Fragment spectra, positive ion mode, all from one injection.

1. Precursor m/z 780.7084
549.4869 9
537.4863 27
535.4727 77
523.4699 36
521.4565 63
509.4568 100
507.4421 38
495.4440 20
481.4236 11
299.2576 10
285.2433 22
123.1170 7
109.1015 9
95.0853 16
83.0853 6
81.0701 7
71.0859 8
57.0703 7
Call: [M+NH4]+ of TG 45:1, C48H90O6 (rule-based lipid annotation).
Peak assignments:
- 549.4869 C35H65O4+
- 537.4863 C34H65O4+
- 535.4727 C34H63O4+
- 521.4565 C33H61O4+
- 509.4568 C32H61O4+
- 507.4421 C32H59O4+
- 481.4236 C30H57O4+
- 299.2576 C18H35O3+
- 285.2433 C17H33O3+
- 123.1170 C9H15+
- 109.1015 C8H13+
- 95.0853 C7H11+
- 83.0853 C6H11+
- 81.0701 C6H9+
- 71.0859 C5H11+
- 57.0703 C4H9+

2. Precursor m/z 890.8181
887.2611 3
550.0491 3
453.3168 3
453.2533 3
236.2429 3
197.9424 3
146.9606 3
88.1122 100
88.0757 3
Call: The ion is C56H108NO6+. Confidence 0.93.

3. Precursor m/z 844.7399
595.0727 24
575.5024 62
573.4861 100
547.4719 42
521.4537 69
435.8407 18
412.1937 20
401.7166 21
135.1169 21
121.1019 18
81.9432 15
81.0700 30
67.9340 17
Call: Lipid: TG 50:4 (C53H94O6, [M+NH4]+).
Peak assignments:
- 575.5024 C37H67O4+
- 573.4861 C37H65O4+
- 547.4719 C35H63O4+
- 135.1169 C10H15+
- 121.1019 C9H13+
- 81.0700 C6H9+

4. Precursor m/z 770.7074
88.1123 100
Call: Unassigned.

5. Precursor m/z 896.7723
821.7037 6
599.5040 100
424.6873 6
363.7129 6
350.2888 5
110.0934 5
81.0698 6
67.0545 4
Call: Lipid: TG 54:6 (C57H98O6, [M+NH4]+).
Peak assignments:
- 821.7037 C54H93O5+ (C3H9NO lost)
- 599.5040 C39H67O4+
- 81.0698 C6H9+
- 67.0545 C5H7+

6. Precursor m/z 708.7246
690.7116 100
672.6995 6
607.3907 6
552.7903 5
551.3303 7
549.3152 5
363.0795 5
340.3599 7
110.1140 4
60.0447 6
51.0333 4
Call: C46H94NO3+; most likely C46H93NO3 as [M+H]+. No structure assigned. Likely class: Sphingolipids. Confidence 0.97.
Peak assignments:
- 690.7116 C46H92NO2+ (H2O lost)
- 672.6995 C46H90NO+ (2 H2O lost)
- 60.0447 C2H6NO+

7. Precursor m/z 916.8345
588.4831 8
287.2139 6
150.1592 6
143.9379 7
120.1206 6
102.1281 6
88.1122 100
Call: The ion is C58H110NO6+. Confidence 0.95.

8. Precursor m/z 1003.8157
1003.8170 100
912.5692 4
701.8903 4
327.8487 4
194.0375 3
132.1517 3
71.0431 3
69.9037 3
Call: Not annotated.

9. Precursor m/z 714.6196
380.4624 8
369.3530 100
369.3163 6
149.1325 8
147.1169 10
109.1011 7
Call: Fragments are those of a cholesteryl ester. Mass fits CE 22:6, C49H76O2, as [M+NH4]+.
Peak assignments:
- 369.3530 C27H45+
- 369.3163 C26H41O+
- 149.1325 C11H17+
- 147.1169 C11H15+
- 109.1011 C8H13+

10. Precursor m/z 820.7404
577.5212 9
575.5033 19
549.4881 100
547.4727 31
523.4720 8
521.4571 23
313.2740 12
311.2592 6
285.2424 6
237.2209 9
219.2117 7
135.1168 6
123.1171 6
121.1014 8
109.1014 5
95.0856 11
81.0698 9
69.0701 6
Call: triacylglycerol; TG 48:2; C51H94O6; [M+NH4]+.
Peak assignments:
- 577.5212 C37H69O4+
- 575.5033 C37H67O4+
- 549.4881 C35H65O4+
- 547.4727 C35H63O4+
- 523.4720 C33H63O4+
- 521.4571 C33H61O4+
- 313.2740 C19H37O3+
- 311.2592 C19H35O3+
- 285.2424 C17H33O3+
- 237.2209 C16H29O+
- 219.2117 C16H27+
- 135.1168 C10H15+
- 123.1171 C9H15+
- 121.1014 C9H13+
- 109.1014 C8H13+
- 95.0856 C7H11+
- 81.0698 C6H9+
- 69.0701 C5H9+

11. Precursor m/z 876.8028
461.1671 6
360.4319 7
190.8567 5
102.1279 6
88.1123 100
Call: The ion is C55H106NO6+. Confidence 0.94.

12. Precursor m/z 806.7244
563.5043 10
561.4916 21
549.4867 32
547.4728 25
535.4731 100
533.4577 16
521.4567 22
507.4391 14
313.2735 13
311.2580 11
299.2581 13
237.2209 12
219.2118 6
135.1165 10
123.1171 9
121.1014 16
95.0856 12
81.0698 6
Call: [M+NH4]+ of TG 47:2, C50H92O6 (rule-based lipid annotation).
Peak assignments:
- 563.5043 C36H67O4+
- 549.4867 C35H65O4+
- 547.4728 C35H63O4+
- 535.4731 C34H63O4+
- 533.4577 C34H61O4+
- 521.4567 C33H61O4+
- 507.4391 C32H59O4+
- 313.2735 C19H37O3+
- 311.2580 C19H35O3+
- 299.2581 C18H35O3+
- 237.2209 C16H29O+
- 219.2118 C16H27+
- 135.1165 C10H15+
- 123.1171 C9H15+
- 121.1014 C9H13+
- 95.0856 C7H11+
- 81.0698 C6H9+

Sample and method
Sample origin: Homo sapiens
Mass spectrometer: Thermo Q Exactive Orbitrap
Method: positive polarity, reversed-phase C18
Material: LNCaP AI cells
Strain: LNCaP AI
Extract: butanol-methanol (1:1)
Run details: chromatography: Reversed phase; Acquity CSH C18 (100 x 2.1mm, 1.7um)
Project: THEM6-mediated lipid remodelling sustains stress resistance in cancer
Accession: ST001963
